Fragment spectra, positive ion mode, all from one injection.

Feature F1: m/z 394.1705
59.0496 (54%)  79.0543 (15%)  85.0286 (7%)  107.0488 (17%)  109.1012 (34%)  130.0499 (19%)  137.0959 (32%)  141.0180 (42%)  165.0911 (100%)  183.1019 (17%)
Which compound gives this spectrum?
Likely formula C16H24O10 ([M+NH4]+, ion C16H28NO10+). (p = 0.98). Observed at 106 s.
Annotated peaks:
- 183.1019 C10H15O3+
- 165.0911 C10H13O2+
- 141.0180 C6H5O4+
- 137.0959 C9H13O+
- 109.1012 C8H13+
- 107.0488 C7H7O+
- 85.0286 C4H5O2+
- 79.0543 C6H7+
- 59.0496 C3H7O+

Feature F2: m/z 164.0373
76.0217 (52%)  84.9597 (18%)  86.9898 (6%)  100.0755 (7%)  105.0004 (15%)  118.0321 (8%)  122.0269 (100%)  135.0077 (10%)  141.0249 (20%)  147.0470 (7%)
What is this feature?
Composition C5H10NO3S+; not identified further. May be an in-source fragment. (p = 1.00). Observed at 47 s.
Annotated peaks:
- 122.0269 C3H8NO2S+ (loss of C2H2O)
- 118.0321 C4H8NOS+ (loss of CH2O2)
- 105.0004 C3H5O2S+ (loss of C2H5NO)
- 100.0755 C5H10NO+ (loss of O2S)
- 86.9898 C3H3OS+ (loss of C2H7NO2)
- 76.0217 C2H6NS+ (loss of C3H4O3)

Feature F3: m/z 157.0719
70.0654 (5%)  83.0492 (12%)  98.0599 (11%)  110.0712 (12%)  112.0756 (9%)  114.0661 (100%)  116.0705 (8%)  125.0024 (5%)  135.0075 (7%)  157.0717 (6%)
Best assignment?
Likely formula C5H8N4O2 ([M+H]+, ion C5H9N4O2+). (p = 0.96). Observed at 75 s.
Annotated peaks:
- 157.0717 precursor
- 114.0661 C4H8N3O+ (loss of HNCO)
- 70.0654 C4H8N+ (loss of CHN3O2)

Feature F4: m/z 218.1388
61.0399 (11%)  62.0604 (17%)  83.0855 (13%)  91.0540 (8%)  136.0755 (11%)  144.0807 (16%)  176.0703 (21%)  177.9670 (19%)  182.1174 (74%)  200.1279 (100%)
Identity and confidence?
Tentative composition C10H20NO4+. (p = 0.81). Observed at 101 s.
Annotated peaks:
- 200.1279 C10H18NO3+ (loss of H2O)
- 182.1174 C10H16NO2+ (loss of 2 H2O)
- 136.0755 C8H10NO+ (loss of C2H10O3)
- 91.0540 C7H7+
- 83.0855 C6H11+
- 62.0604 C2H8NO+

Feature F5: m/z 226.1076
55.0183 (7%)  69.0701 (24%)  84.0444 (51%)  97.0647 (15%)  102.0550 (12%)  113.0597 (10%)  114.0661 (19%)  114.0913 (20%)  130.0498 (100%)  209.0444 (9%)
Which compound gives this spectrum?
Composition C11H16NO4+; not identified further. Class: Carboxylic acids and derivatives. (p = 0.99). Observed at 104 s.
Annotated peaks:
- 130.0498 C5H8NO3+ (loss of C6H8O)
- 114.0913 C6H12NO+
- 113.0597 C6H9O2+
- 102.0550 C4H8NO2+
- 97.0647 C6H9O+
- 84.0444 C4H6NO+
- 69.0701 C5H9+
- 55.0183 C3H3O+

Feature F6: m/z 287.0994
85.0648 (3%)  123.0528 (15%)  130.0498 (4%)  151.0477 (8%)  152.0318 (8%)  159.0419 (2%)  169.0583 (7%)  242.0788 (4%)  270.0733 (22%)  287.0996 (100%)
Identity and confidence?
C13H16N2O4, [M+Na]+: Phenylacetylglutamine or an isomer (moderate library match). NC(=O)CCC(NC(=O)Cc1ccccc1)C(=O)O. (Organic acids and derivatives > Carboxylic acids and derivatives). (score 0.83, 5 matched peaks). Observed at 89 s.
Annotated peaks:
- 287.0996 precursor
- 270.0733 C13H13NNaO4+ (loss of NH3)
- 169.0583 C5H10N2NaO3+
- 152.0318 C5H7NNaO3+
- 151.0477 C5H8N2NaO2+
- 123.0528 C4H8N2NaO+

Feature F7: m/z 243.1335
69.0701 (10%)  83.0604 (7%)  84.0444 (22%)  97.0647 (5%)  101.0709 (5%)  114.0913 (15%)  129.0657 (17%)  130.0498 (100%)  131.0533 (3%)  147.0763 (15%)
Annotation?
Likely formula C11H18N2O4 ([M+H]+, ion C11H19N2O4+). Class: Carboxylic acids and derivatives. (p = 0.74). Observed at 103 s.
Annotated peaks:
- 147.0763 C5H11N2O3+ (loss of C6H8O)
- 130.0498 C5H8NO3+
- 129.0657 C5H9N2O2+
- 114.0913 C6H12NO+
- 101.0709 C4H9N2O+
- 97.0647 C6H9O+
- 84.0444 C4H6NO+
- 83.0604 C4H7N2+
- 69.0701 C5H9+

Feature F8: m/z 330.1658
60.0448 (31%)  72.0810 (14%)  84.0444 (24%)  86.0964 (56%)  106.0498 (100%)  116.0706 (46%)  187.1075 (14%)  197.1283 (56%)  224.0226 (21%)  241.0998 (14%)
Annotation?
Composition C14H24N3O6+; not identified further. (p = 0.97). Observed at 63 s.
Annotated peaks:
- 197.1283 C10H17N2O2+
- 187.1075 C8H15N2O3+
- 116.0706 C5H10NO2+
- 106.0498 C3H8NO3+
- 86.0964 C5H12N+
- 84.0444 C4H6NO+
- 72.0810 C4H10N+
- 60.0448 C2H6NO+

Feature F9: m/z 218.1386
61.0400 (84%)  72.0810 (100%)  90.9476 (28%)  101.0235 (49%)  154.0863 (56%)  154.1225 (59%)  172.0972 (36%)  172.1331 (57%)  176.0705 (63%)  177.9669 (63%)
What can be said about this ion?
Composition C10H20NO4+; not identified further. Class: Carboxylic acids and derivatives. (p = 1.00). Observed at 67 s.
Annotated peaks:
- 172.1331 C9H18NO2+ (loss of CH2O2)
- 172.0972 C8H14NO3+ (loss of C2H6O)
- 154.1225 C9H16NO+ (loss of CH2O2 + H2O)
- 154.0863 C8H12NO2+ (loss of C2H8O2)
- 101.0235 C4H5O3+
- 72.0810 C4H10N+

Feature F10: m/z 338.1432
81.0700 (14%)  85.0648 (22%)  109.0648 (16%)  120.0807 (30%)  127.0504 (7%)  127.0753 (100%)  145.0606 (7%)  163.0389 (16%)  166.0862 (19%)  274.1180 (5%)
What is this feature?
Composition C13H24NO9+; not identified further. (p = 0.95). Observed at 71 s.
Annotated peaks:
- 166.0862 C9H12NO2+
- 163.0389 C9H7O3+
- 127.0753 C7H11O2+
- 109.0648 C7H9O+
- 85.0648 C5H9O+
- 81.0700 C6H9+

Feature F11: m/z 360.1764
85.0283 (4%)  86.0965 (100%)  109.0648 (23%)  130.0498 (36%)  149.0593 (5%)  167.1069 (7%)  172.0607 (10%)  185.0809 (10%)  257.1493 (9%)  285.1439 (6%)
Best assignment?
Likely formula C15H25N3O7 ([M+H]+, ion C15H26N3O7+). (p = 0.94). Observed at 104 s.
Annotated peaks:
- 285.1439 C13H21N2O5+ (loss of C2H5NO2)
- 257.1493 C12H21N2O4+
- 185.0809 C9H13O4+
- 172.0607 C7H10NO4+
- 167.1069 C10H15O2+
- 149.0593 C9H9O2+
- 130.0498 C5H8NO3+
- 109.0648 C7H9O+
- 86.0965 C5H12N+
- 85.0283 C4H5O2+
Ranked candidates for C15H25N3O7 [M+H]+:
- CC(=O)NC(CCC(=O)NC(CC(C)C)C(=O)NCC(=O)O)C(=O)O (in silico) 12%
- not listed 88%

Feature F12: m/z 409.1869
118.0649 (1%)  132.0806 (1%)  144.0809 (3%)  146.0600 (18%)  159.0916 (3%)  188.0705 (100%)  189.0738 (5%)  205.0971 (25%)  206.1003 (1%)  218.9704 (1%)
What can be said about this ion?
Composition C22H25N4O4+; not identified further. Class: Indoles and derivatives. (p = 0.99). Observed at 51 s.
Annotated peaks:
- 205.0971 C11H13N2O2+
- 188.0705 C11H10NO2+
- 146.0600 C9H8NO+
Ranked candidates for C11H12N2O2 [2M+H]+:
- Tryptophan, NC(Cc1c[nH]c2ccccc12)C(=O)O 30%
- not listed 70%

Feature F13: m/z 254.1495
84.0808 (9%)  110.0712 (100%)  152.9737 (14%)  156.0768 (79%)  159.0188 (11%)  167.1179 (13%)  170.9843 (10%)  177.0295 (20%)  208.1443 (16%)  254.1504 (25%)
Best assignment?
C12H19N3O3, [M+H]+: CCCCCC(=O)NC(Cc1c[nH]cn1)C(=O)O or an isomer (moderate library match). Observed at 70 s.
Annotated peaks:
- 254.1504 precursor
- 208.1443 C11H18N3O+ (loss of CH2O2)
- 167.1179 C9H15N2O+ (loss of C3H5NO2)
- 156.0768 C6H10N3O2+ (loss of C6H10O)
- 110.0712 C5H8N3+
- 84.0808 C5H10N+

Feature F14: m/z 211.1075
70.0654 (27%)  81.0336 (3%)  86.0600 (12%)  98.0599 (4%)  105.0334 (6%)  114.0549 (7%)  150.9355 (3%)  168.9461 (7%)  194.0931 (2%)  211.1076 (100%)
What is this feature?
Composition C10H15N2O3+; not identified further. Class: Carboxylic acids and derivatives. (p = 1.00). Observed at 63 s.
Annotated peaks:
- 211.1076 precursor
- 114.0549 C5H8NO2+ (loss of C5H7NO)
- 105.0334 C7H5O+
- 98.0599 C5H8NO+
- 86.0600 C4H8NO+
- 81.0336 C5H5O+
- 70.0654 C4H8N+

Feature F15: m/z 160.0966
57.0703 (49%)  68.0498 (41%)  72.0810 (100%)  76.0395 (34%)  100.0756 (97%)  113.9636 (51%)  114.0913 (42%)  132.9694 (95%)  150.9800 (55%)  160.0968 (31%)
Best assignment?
Likely formula C7H13NO3 ([M+H]+, ion C7H14NO3+). (p = 0.98). Observed at 61 s.
Annotated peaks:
- 160.0968 precursor
- 114.0913 C6H12NO+ (loss of CH2O2)
- 100.0756 C5H10NO+ (loss of C2H4O2)
- 76.0395 C2H6NO2+ (loss of C5H8O)
- 72.0810 C4H10N+ (loss of C3H4O3)
- 68.0498 C4H6N+ (loss of C3H8O3)
- 57.0703 C4H9+
Ranked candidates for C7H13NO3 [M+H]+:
- Gly-C5:0, CCCCC(=O)NCC(=O)O 8%
- Isovalerylglycine, CC(C)CC(=O)NCC(=O)O 4%
- 2-methylbutyrylglycine, CCC(C)C(=O)NCC(=O)O 3%
- not listed 85%

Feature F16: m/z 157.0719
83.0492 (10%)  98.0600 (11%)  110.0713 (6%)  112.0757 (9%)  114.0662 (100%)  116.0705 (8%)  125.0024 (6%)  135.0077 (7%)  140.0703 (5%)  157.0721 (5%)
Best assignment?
Likely formula C5H8N4O2 ([M+H]+, ion C5H9N4O2+). (p = 0.96). Observed at 105 s.
Annotated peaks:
- 157.0721 precursor
- 114.0662 C4H8N3O+ (loss of HNCO)

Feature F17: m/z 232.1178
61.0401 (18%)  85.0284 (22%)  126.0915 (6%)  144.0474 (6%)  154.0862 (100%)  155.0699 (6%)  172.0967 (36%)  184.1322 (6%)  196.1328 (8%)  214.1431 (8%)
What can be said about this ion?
Composition C10H18NO5+; not identified further. (p = 0.99). Observed at 70 s.
Annotated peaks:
- 172.0967 C8H14NO3+ (loss of C2H4O2)
- 155.0699 C8H11O3+ (loss of C2H7NO2)
- 154.0862 C8H12NO2+ (loss of C2H6O3)
- 126.0915 C7H12NO+
- 85.0284 C4H5O2+

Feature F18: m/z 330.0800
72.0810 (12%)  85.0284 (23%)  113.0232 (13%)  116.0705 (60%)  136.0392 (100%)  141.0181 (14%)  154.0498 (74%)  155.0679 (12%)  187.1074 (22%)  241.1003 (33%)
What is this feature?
Likely formula C13H15NO9 ([M+H]+, ion C13H16NO9+). Class: Organooxygen compounds. (p = 0.95). Observed at 47 s.
Annotated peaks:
- 154.0498 C7H8NO3+
- 141.0181 C6H5O4+
- 136.0392 C7H6NO2+
- 116.0705 C5H10NO2+
- 113.0232 C5H5O3+
- 85.0284 C4H5O2+
- 72.0810 C4H10N+

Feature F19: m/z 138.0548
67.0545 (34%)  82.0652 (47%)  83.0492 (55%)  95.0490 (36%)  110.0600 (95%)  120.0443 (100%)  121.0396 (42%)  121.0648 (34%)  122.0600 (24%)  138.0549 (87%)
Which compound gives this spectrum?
Composition C7H8NO2+; not identified further. (p = 0.98). Observed at 63 s.
Annotated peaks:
- 138.0549 precursor
- 120.0443 C7H6NO+ (loss of H2O)
- 110.0600 C6H8NO+ (loss of CO)
- 95.0490 C6H7O+ (loss of HNCO)
- 83.0492 C5H7O+ (loss of C2HNO)
- 82.0652 C5H8N+ (loss of C2O2)
- 67.0545 C5H7+ (loss of C2HNO2)

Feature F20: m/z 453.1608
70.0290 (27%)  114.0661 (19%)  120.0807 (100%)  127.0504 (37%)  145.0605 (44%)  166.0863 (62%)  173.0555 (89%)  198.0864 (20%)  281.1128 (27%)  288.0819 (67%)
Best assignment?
Likely formula C19H24N4O9 ([M+H]+, ion C19H25N4O9+). (p = 0.99). Observed at 67 s.
Annotated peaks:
- 288.0819 C10H14N3O7+
- 281.1128 C13H17N2O5+
- 198.0864 C8H12N3O3+
- 173.0555 C6H9N2O4+
- 166.0863 C9H12NO2+
- 145.0605 C5H9N2O3+
- 127.0504 C5H7N2O2+
- 120.0807 C8H10N+
- 114.0661 C4H8N3O+
- 70.0290 C3H4NO+
Ranked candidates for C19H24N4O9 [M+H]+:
- NCC(=O)NC(CC(=O)O)C(=O)NC(CC(=O)O)C(=O)NC(Cc1ccccc1)C(=O)O (in silico) 7%
- NC(CC(=O)O)C(=O)NCC(=O)NC(CC(=O)O)C(=O)NC(Cc1ccccc1)C(=O)O (in silico) 4%
- not listed 89%

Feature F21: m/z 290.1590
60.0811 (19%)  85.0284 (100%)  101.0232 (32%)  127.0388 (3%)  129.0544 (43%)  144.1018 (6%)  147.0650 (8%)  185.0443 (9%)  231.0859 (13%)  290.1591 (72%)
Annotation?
[M+H]+ of CAR 6:1;O2, C13H23NO6 (rule-based lipid annotation). Observed at 57 s.
Annotated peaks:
- 290.1591 precursor
- 231.0859 C10H15O6+ (loss of C3H9N)
- 147.0650 C6H11O4+
- 144.1018 C7H14NO2+
- 129.0544 C6H9O3+
- 101.0232 C4H5O3+
- 85.0284 C4H5O2+
- 60.0811 C3H10N+

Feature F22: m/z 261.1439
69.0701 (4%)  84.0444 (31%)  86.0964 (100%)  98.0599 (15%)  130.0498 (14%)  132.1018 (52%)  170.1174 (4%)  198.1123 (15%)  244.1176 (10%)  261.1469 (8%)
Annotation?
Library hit: gamma-Glutamylleucine; C11H20N2O5; [M+H]+; CC(C)CC(NC(=O)CCC(N)C(=O)O)C(=O)O. No standard was run, so an isomer is possible. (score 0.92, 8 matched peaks). Observed at 51 s.
Annotated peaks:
- 261.1469 precursor
- 244.1176 C11H18NO5+ (loss of NH3)
- 198.1123 C10H16NO3+ (loss of CH5NO2)
- 170.1174 C9H16NO2+ (loss of C2H5NO3)
- 132.1018 C6H14NO2+
- 130.0498 C5H8NO3+
- 86.0964 C5H12N+
- 84.0444 C4H6NO+

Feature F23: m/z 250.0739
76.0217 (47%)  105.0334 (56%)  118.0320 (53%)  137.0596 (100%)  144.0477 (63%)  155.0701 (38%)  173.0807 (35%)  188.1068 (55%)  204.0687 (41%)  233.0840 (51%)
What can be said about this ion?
Likely formula C9H15NO5S ([M+H]+, ion C9H16NO5S+). (p = 0.95). Observed at 64 s.
Annotated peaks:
- 204.0687 C8H14NO3S+ (loss of CH2O2)
- 173.0807 C8H13O4+ (loss of CH3NOS)
- 155.0701 C8H11O3+ (loss of CH5NO2S)
- 144.0477 C6H10NOS+
- 137.0596 C8H9O2+
- 118.0320 C4H8NOS+
- 105.0334 C7H5O+
- 76.0217 C2H6NS+
Ranked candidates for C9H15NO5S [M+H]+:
- CC(=O)NC(CSCC(C)C(=O)O)C(=O)O 15%
- 3-[(2R)-2-acetamido-2-carboxyethyl]sulfanylbutanoic acid, CC(=O)NC(CSC(C)CC(=O)O)C(=O)O 10%
- not listed 75%

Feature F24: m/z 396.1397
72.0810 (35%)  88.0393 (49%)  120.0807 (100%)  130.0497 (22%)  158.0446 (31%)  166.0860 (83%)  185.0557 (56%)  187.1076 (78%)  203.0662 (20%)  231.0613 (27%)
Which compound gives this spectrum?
Likely formula C17H21N3O8 ([M+H]+, ion C17H22N3O8+). (p = 0.97). Observed at 69 s.
Annotated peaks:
- 231.0613 C8H11N2O6+
- 203.0662 C7H11N2O5+
- 187.1076 C8H15N2O3+
- 185.0557 C7H9N2O4+
- 166.0860 C9H12NO2+
- 158.0446 C6H8NO4+
- 130.0497 C5H8NO3+
- 120.0807 C8H10N+
- 88.0393 C3H6NO2+
- 72.0810 C4H10N+
Ranked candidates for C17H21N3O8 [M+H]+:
- Asp-Asp-Phe, NC(CC(=O)O)C(=O)NC(CC(=O)O)C(=O)NC(Cc1ccccc1)C(=O)O 49%
- not listed 51%

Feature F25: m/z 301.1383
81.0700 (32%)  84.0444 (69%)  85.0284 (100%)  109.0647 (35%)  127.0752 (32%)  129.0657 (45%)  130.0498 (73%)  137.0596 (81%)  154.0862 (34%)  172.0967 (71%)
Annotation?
Composition C13H21N2O6+; not identified further. Class: Carboxylic acids and derivatives. (p = 1.00). Observed at 50 s.
Annotated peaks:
- 172.0967 C8H14NO3+
- 154.0862 C8H12NO2+
- 137.0596 C8H9O2+
- 130.0498 C5H8NO3+
- 129.0657 C5H9N2O2+
- 127.0752 C7H11O2+
- 109.0647 C7H9O+
- 85.0284 C4H5O2+
- 84.0444 C4H6NO+
- 81.0700 C6H9+

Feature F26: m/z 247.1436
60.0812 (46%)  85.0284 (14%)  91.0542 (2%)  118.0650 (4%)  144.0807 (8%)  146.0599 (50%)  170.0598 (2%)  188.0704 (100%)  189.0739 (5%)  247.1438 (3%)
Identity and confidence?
[M+H]+ of Hypaphorine (C14H18N2O2); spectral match. C[N+](C)(C)C(Cc1c[nH]c2ccccc12)C(=O)[O-]. (Organic acids and derivatives / Carboxylic acids and derivatives). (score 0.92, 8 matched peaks). Observed at 72 s.
Annotated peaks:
- 247.1438 precursor
- 188.0704 C11H10NO2+ (loss of C3H9N)
- 170.0598 C11H8NO+ (loss of C3H11NO)
- 146.0599 C9H8NO+
- 144.0807 C10H10N+
- 118.0650 C8H8N+ (piece *c1c[nH]c2ccccc12)
- 60.0812 C3H10N+ protonated trimethylamine

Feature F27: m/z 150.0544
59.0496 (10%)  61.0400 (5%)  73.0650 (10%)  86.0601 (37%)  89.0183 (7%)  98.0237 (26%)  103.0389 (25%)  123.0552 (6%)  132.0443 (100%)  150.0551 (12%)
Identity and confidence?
Composition C8H8NO2+; not identified further. (p = 1.00). Observed at 46 s.
Annotated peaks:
- 150.0551 precursor
- 132.0443 C8H6NO+ (loss of H2O)
- 98.0237 C4H4NO2+ (loss of C4H4)

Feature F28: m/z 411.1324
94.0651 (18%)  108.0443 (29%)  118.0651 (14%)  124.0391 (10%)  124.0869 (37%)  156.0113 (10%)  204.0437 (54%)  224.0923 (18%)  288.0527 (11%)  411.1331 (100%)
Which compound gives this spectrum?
Likely formula C17H22N4O6S ([M+H]+, ion C17H23N4O6S+). Class: Benzene and substituted derivatives. (p = 0.96). Observed at 87 s.
Annotated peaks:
- 411.1331 precursor
- 288.0527 C11H14NO6S+
- 224.0923 C11H14NO4+
- 156.0113 C6H6NO2S+
- 124.0869 C6H10N3+
- 124.0391 C6H6NO2+
- 118.0651 C8H8N+
- 108.0443 C6H6NO+
- 94.0651 C6H8N+
Ranked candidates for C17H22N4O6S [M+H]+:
- Cc1cc(C)nc(NS(=O)(=O)c2ccc(NC3OCC(O)C(O)C3O)cc2)n1 (in silico) 22%
- not listed 78%

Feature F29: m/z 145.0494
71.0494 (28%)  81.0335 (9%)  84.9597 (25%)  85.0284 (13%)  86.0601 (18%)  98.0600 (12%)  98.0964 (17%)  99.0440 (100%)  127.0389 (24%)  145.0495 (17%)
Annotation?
Composition C6H9O4+; not identified further. (p = 1.00). Observed at 70 s.
Annotated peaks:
- 145.0495 precursor
- 127.0389 C6H7O3+ (loss of H2O)
- 99.0440 C5H7O2+ (loss of CH2O2)
- 85.0284 C4H5O2+ (loss of C2H4O2)
- 81.0335 C5H5O+ (loss of CH2O2 + H2O)
- 71.0494 C4H7O+ (loss of C2H2O3)

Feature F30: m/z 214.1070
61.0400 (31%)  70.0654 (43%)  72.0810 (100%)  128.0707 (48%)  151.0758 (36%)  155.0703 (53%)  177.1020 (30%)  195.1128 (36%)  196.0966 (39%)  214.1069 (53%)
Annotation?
Likely formula C10H15NO4 ([M+H]+, ion C10H16NO4+). (p = 0.76). Observed at 54 s.
Annotated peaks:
- 214.1069 precursor
- 196.0966 C10H14NO3+ (loss of H2O)
- 155.0703 C8H11O3+ (loss of C2H5NO)
- 151.0758 C9H11O2+ (loss of CH5NO2)
- 128.0707 C6H10NO2+ (loss of C4H6O2)
- 72.0810 C4H10N+
- 70.0654 C4H8N+

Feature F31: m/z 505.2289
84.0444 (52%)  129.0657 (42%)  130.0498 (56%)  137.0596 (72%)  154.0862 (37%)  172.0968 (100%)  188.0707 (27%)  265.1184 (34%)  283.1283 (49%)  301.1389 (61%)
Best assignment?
Likely formula C24H32N4O8 ([M+H]+, ion C24H33N4O8+). Class: Carboxylic acids and derivatives. (p = 0.96). Observed at 52 s.
Annotated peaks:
- 301.1389 C13H21N2O6+
- 283.1283 C13H19N2O5+
- 265.1184 C13H17N2O4+
- 188.0707 C11H10NO2+
- 172.0968 C8H14NO3+
- 154.0862 C8H12NO2+
- 137.0596 C8H9O2+
- 130.0498 C5H8NO3+
- 129.0657 C5H9N2O2+
- 84.0444 C4H6NO+

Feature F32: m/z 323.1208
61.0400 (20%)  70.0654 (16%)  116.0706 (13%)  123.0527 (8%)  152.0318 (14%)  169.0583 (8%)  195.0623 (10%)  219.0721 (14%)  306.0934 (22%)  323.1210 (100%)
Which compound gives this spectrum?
Likely formula C13H20N2O6 ([M+Na]+, ion C13H20N2NaO6+). (p = 0.92). Observed at 48 s.
Annotated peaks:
- 323.1210 precursor
- 306.0934 C13H17NNaO6+ (loss of NH3)
- 195.0623 C8H12NaO4+
- 169.0583 C5H10N2NaO3+
- 152.0318 C5H7NNaO3+
- 123.0527 C4H8N2NaO+
- 116.0706 C5H10NO2+
- 70.0654 C4H8N+

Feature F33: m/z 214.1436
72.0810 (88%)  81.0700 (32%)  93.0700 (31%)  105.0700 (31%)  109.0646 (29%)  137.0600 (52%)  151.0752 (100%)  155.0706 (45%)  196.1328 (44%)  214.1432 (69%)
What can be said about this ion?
Composition C11H20NO3+; not identified further. (p = 0.99). Observed at 66 s.
Annotated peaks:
- 214.1432 precursor
- 196.1328 C11H18NO2+ (loss of H2O)
- 155.0706 C8H11O3+ (loss of C3H9N)
- 151.0752 C9H11O2+ (loss of C2H9NO)
- 137.0600 C8H9O2+ (loss of C3H11NO)
- 109.0646 C7H9O+
- 105.0700 C8H9+
- 93.0700 C7H9+
- 81.0700 C6H9+
- 72.0810 C4H10N+

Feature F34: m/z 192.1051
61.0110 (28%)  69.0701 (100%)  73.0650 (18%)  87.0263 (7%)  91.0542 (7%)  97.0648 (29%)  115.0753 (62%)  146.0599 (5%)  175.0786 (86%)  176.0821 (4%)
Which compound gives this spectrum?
Composition C8H18NO2S+; not identified further. (p = 1.00). Observed at 98 s.
Annotated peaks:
- 175.0786 C8H15O2S+ (loss of NH3)
- 115.0753 C6H11O2+ (loss of C2H7NS)
- 97.0648 C6H9O+ (loss of C2H9NOS)
- 91.0542 C7H7+
- 87.0263 C4H7S+
- 73.0650 C4H9O+
- 69.0701 C5H9+
- 61.0110 C2H5S+

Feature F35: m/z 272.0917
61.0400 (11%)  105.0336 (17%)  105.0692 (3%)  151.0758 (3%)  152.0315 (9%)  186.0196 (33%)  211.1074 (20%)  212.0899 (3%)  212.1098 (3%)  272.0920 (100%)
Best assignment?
Likely formula C10H19NO4S ([M+Na]+, ion C10H19NNaO4S+). Class: Carboxylic acids and derivatives. (p = 0.91). Observed at 80 s.
Annotated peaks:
- 272.0920 precursor
- 212.0899 C8H15NNaO4+ (loss of C2H4S)
- 186.0196 C5H9NNaO3S+ (loss of C5H10O)
- 152.0315 C5H7NNaO3+
- 151.0758 C9H11O2+
- 105.0692 C8H9+
- 105.0336 C7H5O+
Ranked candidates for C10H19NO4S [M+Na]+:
- N-acetylfelinine*, CC(=O)NC(CSC(C)(C)CCO)C(=O)O 38%
- not listed 62%

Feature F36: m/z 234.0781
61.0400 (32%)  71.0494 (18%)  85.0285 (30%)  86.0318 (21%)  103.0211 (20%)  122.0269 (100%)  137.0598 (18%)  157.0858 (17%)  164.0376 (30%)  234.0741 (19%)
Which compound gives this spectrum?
Likely formula C9H15NO4S ([M+H]+, ion C9H16NO4S+). (p = 0.97). Observed at 47 s.
Annotated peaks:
- 164.0376 C5H10NO3S+ (loss of C4H6O)
- 157.0858 C8H13O3+ (loss of CH3NOS)
- 137.0598 C8H9O2+ (loss of CH7NO2S)
- 122.0269 C3H8NO2S+
- 103.0211 C4H7OS+
- 85.0285 C4H5O2+
- 71.0494 C4H7O+

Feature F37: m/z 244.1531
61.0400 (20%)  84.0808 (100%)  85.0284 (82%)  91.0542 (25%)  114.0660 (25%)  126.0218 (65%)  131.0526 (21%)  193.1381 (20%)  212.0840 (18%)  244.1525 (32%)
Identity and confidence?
acylcarnitine; CAR 5:1; C12H21NO4; [M+H]+. Observed at 56 s.
Annotated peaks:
- 244.1525 precursor
- 91.0542 C7H7+
- 85.0284 C4H5O2+
- 84.0808 C5H10N+

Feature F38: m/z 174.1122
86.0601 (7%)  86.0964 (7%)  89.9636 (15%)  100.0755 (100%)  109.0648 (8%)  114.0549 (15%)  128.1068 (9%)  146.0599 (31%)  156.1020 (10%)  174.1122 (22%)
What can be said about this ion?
Likely formula C8H15NO3 ([M+H]+, ion C8H16NO3+). (p = 0.94). Observed at 48 s.
Annotated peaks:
- 174.1122 precursor
- 156.1020 C8H14NO2+ (loss of H2O)
- 128.1068 C7H14NO+ (loss of CH2O2)
- 114.0549 C5H8NO2+ (loss of C3H8O)
- 109.0648 C7H9O+ (loss of CH7NO2)
- 100.0755 C5H10NO+ (loss of C3H6O2)
- 86.0964 C5H12N+ (loss of C3H4O3)
- 86.0601 C4H8NO+ (loss of C4H8O2)

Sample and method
Species: Homo sapiens
Instrument: Q Exactive
Preparation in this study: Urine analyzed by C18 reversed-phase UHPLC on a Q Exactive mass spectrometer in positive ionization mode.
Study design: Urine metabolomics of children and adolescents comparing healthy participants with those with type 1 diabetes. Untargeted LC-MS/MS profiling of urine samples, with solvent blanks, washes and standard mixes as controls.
Run details: method: C18 RP-UHPLC positive mode, Q Exactive; clinical group: healthy; material: urine
Study: SEED Grants - - Urine
